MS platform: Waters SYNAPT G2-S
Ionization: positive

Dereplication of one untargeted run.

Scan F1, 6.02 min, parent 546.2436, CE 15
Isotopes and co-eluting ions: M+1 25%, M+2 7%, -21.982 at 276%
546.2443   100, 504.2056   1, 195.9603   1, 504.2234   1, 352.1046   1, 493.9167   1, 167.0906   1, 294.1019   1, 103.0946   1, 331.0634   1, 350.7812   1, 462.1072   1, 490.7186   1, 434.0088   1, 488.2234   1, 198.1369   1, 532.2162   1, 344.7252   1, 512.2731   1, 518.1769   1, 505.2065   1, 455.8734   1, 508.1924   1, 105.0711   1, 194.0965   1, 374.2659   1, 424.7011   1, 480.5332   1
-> No confident match or formula.

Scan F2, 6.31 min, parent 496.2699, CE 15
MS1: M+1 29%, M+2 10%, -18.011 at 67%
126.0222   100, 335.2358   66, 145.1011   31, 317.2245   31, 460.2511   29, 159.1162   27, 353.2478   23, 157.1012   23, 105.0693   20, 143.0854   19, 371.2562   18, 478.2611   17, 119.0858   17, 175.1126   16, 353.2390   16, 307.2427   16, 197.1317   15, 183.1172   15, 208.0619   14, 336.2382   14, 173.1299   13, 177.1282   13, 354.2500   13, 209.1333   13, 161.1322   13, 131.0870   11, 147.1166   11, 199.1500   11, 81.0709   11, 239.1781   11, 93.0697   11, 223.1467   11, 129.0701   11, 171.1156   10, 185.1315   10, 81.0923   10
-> Likely formula C26H41NO6S ([M+H]+, ion C26H42NO6S+). Class: Steroids and steroid derivatives. Estimated probability 0.81.
Peak assignments: 93.0697: C7H9+ | 105.0693: C8H9+ | 119.0858: C9H11+ | 126.0222: C2H8NO3S+ | 129.0701: C10H9+ | 143.0854: C11H11+ | 145.1011: C11H13+ | 147.1166: C11H15+ | 157.1012: C12H13+ | 159.1162: C12H15+ | 161.1322: C12H17+ | 177.1282: C12H17O+ | 183.1172: C14H15+ | 185.1315: C14H17+ | 197.1317: C15H17+ | 209.1333: C16H17+ | 307.2427: C23H31+ | 335.2358: C24H31O+ | 353.2390: C20H35NO2S+• | 353.2478: C24H33O2+ | 371.2562: C24H35O3+ | 460.2511: C26H38NO4S+ (2 H2O lost) | 478.2611: C26H40NO5S+ (H2O lost)

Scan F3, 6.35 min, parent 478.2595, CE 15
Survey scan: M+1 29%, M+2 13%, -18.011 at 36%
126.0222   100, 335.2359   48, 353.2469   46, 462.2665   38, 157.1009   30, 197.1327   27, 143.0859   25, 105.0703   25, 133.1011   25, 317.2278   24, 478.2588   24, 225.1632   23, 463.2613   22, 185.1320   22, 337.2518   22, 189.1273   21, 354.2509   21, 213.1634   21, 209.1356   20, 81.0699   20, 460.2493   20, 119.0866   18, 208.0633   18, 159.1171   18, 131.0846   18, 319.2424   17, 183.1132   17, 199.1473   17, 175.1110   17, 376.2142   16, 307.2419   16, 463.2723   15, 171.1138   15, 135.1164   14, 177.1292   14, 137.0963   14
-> Best ion formula, uncertain: C26H40NO5S+. Class: Steroids and steroid derivatives. Estimated probability 0.85. Co-elutes with F2, which gives this ion as a fragment: possibly formed in the source.
Peak assignments: 81.0699: C6H9+ | 105.0703: C8H9+ | 126.0222: C2H8NO3S+ | 131.0846: C10H11+ | 133.1011: C10H13+ | 135.1164: C10H15+ | 137.0963: C9H13O+ | 143.0859: C11H11+ | 157.1009: C12H13+ | 159.1171: C12H15+ | 175.1110: C12H15O+ | 185.1320: C14H17+ | 189.1273: C13H17O+ | 197.1327: C15H17+ | 199.1473: C15H19+ | 208.0633: C7H14NO4S+ | 209.1356: C13H21S+ | 213.1634: C16H21+ | 225.1632: C17H21+ | 307.2419: C23H31+ | 319.2424: C24H31+ | 335.2359: C24H31O+ | 337.2518: C24H33O+ | 353.2469: C24H33O2+ | 376.2142: C18H34NO5S+ | 460.2493: C26H38NO4S+ (H2O lost) | 478.2588: precursor

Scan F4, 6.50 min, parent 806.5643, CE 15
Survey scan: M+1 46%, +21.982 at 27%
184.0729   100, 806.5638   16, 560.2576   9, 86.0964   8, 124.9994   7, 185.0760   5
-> phosphatidylcholine; PC 38:6; C46H80NO8P; [M+H]+.
Peak assignments: 86.0964: C5H12N+ | 124.9994: C2H6O4P+ | 184.0729: C5H15NO4P+ | 806.5638: precursor

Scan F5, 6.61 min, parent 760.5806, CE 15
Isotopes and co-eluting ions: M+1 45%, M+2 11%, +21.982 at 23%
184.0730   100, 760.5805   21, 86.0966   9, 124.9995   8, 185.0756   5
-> phosphatidylcholine; PC 34:1; C42H82NO8P; [M+H]+.
Peak assignments: 86.0966: C5H12N+ | 124.9995: C2H6O4P+ | 184.0730: C5H15NO4P+ | 760.5805: precursor

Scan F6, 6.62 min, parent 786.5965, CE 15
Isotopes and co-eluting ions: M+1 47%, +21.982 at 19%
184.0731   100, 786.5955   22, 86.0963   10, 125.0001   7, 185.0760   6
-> PC 36:2, C44H84NO8P, [M+H]+; phosphatidylcholine by its class-specific fragments.
Peak assignments: 86.0963: C5H12N+ | 125.0001: C2H6O4P+ | 184.0731: C5H15NO4P+ | 786.5955: precursor

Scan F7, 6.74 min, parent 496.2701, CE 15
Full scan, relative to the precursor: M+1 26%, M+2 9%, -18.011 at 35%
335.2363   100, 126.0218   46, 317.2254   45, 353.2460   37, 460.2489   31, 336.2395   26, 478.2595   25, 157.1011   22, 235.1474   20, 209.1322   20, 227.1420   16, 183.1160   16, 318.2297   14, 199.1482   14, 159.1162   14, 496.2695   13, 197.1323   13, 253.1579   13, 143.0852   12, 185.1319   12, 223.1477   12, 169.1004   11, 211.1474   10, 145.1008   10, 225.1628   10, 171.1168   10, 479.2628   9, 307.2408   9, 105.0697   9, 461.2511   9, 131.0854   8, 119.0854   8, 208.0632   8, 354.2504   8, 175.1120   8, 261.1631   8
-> Composition C26H42NO6S+; not identified further. Class: Steroids and steroid derivatives. Estimated probability 1.00.
Peak assignments: 105.0697: C8H9+ | 119.0854: C9H11+ | 126.0218: C2H8NO3S+ | 131.0854: C10H11+ | 143.0852: C11H11+ | 145.1008: C11H13+ | 157.1011: C12H13+ | 159.1162: C12H15+ | 169.1004: C13H13+ | 171.1168: C13H15+ | 175.1120: C12H15O+ | 183.1160: C14H15+ | 185.1319: C14H17+ | 197.1323: C15H17+ | 199.1482: C15H19+ | 208.0632: C7H14NO4S+ | 209.1322: C16H17+ | 211.1474: C16H19+ | 223.1477: C17H19+ | 225.1628: C17H21+ | 227.1420: C16H19O+ | 235.1474: C18H19+ | 253.1579: C18H21O+ | 261.1631: C20H21+ | 307.2408: C23H31+ | 317.2254: C24H29+ | 335.2363: C24H31O+ | 353.2460: C24H33O2+ | 496.2695: precursor

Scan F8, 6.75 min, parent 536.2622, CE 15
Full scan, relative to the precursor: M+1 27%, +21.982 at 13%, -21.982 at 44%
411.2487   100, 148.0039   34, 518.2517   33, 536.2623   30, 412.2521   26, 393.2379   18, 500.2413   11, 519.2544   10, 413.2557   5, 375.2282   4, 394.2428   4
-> Level 2: C26H43NO7S | [M+Na]+ | CC(CCC(=O)NCCS(=O)(=O)O)C1CCC2C3C(O)CC4CC(=O)CCC4(C)C3CC(O)C12C.
Peak assignments: 148.0039: C2H7NNaO3S+ | 411.2487: C24H36NaO4+ | 536.2623: precursor

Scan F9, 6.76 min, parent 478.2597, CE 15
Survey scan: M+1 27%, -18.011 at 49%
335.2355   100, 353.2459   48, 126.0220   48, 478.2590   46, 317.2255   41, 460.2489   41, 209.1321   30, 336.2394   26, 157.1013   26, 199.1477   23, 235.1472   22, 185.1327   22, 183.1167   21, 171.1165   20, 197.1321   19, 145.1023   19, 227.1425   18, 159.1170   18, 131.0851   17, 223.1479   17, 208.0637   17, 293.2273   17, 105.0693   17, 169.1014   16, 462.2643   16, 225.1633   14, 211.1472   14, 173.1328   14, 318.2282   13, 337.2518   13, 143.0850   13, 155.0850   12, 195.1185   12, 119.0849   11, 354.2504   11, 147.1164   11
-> Composition C26H40NO5S+; not identified further. Class: Steroids and steroid derivatives. Estimated probability 1.00. Possibly an in-source product of F7.
Peak assignments: 105.0693: C8H9+ | 119.0849: C9H11+ | 126.0220: C2H8NO3S+ | 131.0851: C10H11+ | 143.0850: C11H11+ | 147.1164: C11H15+ | 155.0850: C12H11+ | 157.1013: C12H13+ | 159.1170: C12H15+ | 169.1014: C13H13+ | 171.1165: C13H15+ | 173.1328: C13H17+ | 183.1167: C14H15+ | 185.1327: C14H17+ | 197.1321: C15H17+ | 199.1477: C15H19+ | 208.0637: C7H14NO4S+ | 209.1321: C16H17+ | 211.1472: C16H19+ | 223.1479: C17H19+ | 225.1633: C17H21+ | 227.1425: C16H19O+ | 235.1472: C18H19+ | 293.2273: C22H29+ | 317.2255: C24H29+ | 335.2355: C24H31O+ | 337.2518: C24H33O+ | 353.2459: C24H33O2+ | 478.2590: precursor

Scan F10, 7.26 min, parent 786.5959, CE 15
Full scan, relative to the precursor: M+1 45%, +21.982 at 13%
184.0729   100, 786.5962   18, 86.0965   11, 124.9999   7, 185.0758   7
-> phosphatidylcholine; PC 36:2; C44H84NO8P; [M+H]+.
Peak assignments: 86.0965: C5H12N+ | 124.9999: C2H6O4P+ | 184.0729: C5H15NO4P+ | 786.5962: precursor

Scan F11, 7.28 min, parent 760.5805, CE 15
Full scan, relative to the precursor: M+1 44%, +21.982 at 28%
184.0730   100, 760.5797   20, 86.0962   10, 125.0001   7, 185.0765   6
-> Level 3: PC 34:1 | C42H82NO8P | [M+H]+. Only the total of carbons and double bonds is known.
Peak assignments: 86.0962: C5H12N+ | 125.0001: C2H6O4P+ | 184.0730: C5H15NO4P+ | 760.5797: precursor

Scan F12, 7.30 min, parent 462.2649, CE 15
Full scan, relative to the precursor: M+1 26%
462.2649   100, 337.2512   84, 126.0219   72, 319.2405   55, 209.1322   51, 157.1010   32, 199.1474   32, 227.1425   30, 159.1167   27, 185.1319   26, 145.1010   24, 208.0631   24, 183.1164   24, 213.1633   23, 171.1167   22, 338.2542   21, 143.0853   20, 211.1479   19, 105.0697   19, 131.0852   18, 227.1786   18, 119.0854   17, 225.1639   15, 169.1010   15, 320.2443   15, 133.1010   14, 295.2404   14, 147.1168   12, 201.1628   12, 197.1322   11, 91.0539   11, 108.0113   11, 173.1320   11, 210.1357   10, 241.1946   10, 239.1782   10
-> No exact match. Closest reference: Taurodeoxycholic acid, CC(CCC(=O)NCCS(=O)(=O)O)C1CCC2C3CCC4CC(O)CCC4(C)C3CC(O)C12C ([M+H-2H2O]+ 464.2829), shifted by -2.0157 (-H2). Ion formula C26H40NO4S+. The link is tentative.
Peak assignments: 105.0697: C8H9+ | 119.0854: C9H11+ | 126.0219: C2H8NO3S+ | 131.0852: C10H11+ | 133.1010: C10H13+ | 143.0853: C11H11+ | 145.1010: C11H13+ | 147.1168: C11H15+ | 157.1010: C12H13+ | 159.1167: C12H15+ | 171.1167: C13H15+ | 173.1320: C13H17+ | 183.1164: C14H15+ | 185.1319: C14H17+ | 197.1322: C15H17+ | 199.1474: C15H19+ | 201.1628: C15H21+ | 208.0631: C7H14NO4S+ | 209.1322: C16H17+ | 211.1479: C16H19+ | 213.1633: C16H21+ | 225.1639: C17H21+ | 227.1425: C16H19O+ | 227.1786: C17H23+ | 239.1782: C18H23+ | 241.1946: C18H25+ | 319.2405: C24H31+ | 337.2512: C24H33O+ | 462.2649: precursor

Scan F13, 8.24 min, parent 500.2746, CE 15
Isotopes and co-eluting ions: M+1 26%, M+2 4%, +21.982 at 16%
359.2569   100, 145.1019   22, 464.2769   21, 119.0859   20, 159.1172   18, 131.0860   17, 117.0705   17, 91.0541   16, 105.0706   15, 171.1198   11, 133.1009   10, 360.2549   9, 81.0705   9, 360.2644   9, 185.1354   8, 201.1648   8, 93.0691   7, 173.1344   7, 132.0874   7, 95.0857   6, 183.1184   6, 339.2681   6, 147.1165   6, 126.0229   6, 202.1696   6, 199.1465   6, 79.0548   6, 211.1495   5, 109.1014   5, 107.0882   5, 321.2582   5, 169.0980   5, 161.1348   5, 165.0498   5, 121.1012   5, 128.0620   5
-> Level 3: LPE 20:5 | C25H42NO7P | [M+H]+.
Peak assignments: 79.0548: C6H7+ | 81.0705: C6H9+ | 91.0541: C7H7+ | 93.0691: C7H9+ | 95.0857: C7H11+ | 105.0706: C8H9+ | 109.1014: C8H13+ | 117.0705: C9H9+ | 119.0859: C9H11+ | 121.1012: C9H13+ | 131.0860: C10H11+ | 133.1009: C10H13+ | 145.1019: C11H13+ | 147.1165: C11H15+ | 159.1172: C12H15+ | 169.0980: C6H18O3P+ | 321.2582: C24H33+ | 339.2681: C24H35O+ | 359.2569: C23H35O3+ | 360.2644: C19H39NO3P+

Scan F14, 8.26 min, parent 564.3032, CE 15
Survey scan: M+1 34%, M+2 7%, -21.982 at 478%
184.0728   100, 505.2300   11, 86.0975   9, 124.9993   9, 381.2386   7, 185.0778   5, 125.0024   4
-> Composition C28H48NNaO7P+; not identified further. Class: Glycerophospholipids. Estimated probability 0.96.
Peak assignments: 505.2300: C25H39NaO7P+ (C3H9N lost)

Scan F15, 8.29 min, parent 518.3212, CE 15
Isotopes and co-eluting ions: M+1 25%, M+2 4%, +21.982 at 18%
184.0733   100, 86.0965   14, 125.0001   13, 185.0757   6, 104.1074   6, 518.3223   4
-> Level 3: LPC 18:3 | C26H48NO7P | [M+H]+.
Peak assignments: 86.0965: C5H12N+ | 104.1074: C5H14NO+ | 125.0001: C2H6O4P+ | 184.0733: C5H15NO4P+ | 518.3223: precursor

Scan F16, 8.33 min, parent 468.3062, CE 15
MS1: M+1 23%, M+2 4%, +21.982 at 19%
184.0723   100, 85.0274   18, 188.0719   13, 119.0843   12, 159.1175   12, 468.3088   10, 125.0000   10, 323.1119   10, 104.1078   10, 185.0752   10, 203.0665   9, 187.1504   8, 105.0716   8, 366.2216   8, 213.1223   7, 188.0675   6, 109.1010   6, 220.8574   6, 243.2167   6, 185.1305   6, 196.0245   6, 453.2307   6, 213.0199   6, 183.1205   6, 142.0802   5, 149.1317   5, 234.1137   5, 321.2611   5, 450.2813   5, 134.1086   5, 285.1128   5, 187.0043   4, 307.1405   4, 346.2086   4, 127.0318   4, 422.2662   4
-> LPC 14:0, C22H46NO7P, [M+H]+; lysophosphatidylcholine by its class-specific fragments.
Peak assignments: 85.0274: C4H5O2+ | 104.1078: C5H14NO+ | 109.1010: C8H13+ | 125.0000: C2H6O4P+ | 149.1317: C11H17+ | 159.1175: C12H15+ | 184.0723: C5H15NO4P+ | 188.0675: C4H15NO5P+ | 422.2662: C20H41NO6P+ (C2H6O lost) | 468.3088: precursor

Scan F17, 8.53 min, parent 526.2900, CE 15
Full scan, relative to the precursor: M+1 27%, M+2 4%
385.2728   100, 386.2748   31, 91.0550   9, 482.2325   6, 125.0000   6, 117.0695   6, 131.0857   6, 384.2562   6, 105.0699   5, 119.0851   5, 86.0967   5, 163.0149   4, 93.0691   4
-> Lipid: LPE 22:6 (C27H44NO7P, [M+H]+).
Peak assignments: 91.0550: C7H7+ | 93.0691: C7H9+ | 105.0699: C8H9+ | 117.0695: C9H9+ | 119.0851: C9H11+ | 131.0857: C10H11+ | 163.0149: C5H8O4P+ | 385.2728: C25H37O3+

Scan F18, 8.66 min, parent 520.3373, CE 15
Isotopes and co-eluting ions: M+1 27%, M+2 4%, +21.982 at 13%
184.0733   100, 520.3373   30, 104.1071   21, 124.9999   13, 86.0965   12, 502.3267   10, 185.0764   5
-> Fragments are those of a lysophosphatidylcholine. Mass fits LPC 18:2, C26H50NO7P, as [M+H]+.
Peak assignments: 86.0965: C5H12N+ | 104.1071: C5H14NO+ | 124.9999: C2H6O4P+ | 184.0733: C5H15NO4P+ | 502.3267: C26H49NO6P+ (H2O lost) | 520.3373: precursor
